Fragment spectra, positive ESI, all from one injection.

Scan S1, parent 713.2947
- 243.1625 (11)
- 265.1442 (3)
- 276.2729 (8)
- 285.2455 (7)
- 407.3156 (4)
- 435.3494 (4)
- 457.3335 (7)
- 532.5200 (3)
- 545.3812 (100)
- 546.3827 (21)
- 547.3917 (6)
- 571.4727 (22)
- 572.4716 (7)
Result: Not annotated. Eluted at 10.5 min.

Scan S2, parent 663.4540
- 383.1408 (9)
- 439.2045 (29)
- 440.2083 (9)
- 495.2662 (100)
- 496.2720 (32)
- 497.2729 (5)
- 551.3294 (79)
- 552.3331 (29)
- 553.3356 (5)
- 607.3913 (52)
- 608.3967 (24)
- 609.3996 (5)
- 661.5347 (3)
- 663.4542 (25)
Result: [M+H]+ of Tris(2,4-di-tert-butylphenyl)phosphate (C42H63O4P); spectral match. CC(C)(C)c1ccc(OP(=O)(Oc2ccc(C(C)(C)C)cc2C(C)(C)C)Oc2ccc(C(C)(C)C)cc2C(C)(C)C)c(C(C)(C)C)c1. (Organic phosphoric acids and derivatives). Eluted at 11.8 min.
Peaks: 383.1408: C22H24O4P+; 439.2045: C26H32O4P+; 495.2662: C30H40O4P+; 551.3294: C34H48O4P+; 607.3913: C38H56O4P+ (C4H8 lost); 663.4542: C42H64O4P+ precursor

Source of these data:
Source given for the study: food metagenome
MS platform: maXis
Study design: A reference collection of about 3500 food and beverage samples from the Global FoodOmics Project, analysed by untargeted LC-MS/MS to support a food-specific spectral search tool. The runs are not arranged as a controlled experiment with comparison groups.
Sample: extract: ethanol; method: C18 RP-UHPLC, Bruker maXis Impact Q-TOF, positive mode LC-MS/MS; material: food and beverage
Data set: Global Foodomics dataset 3500
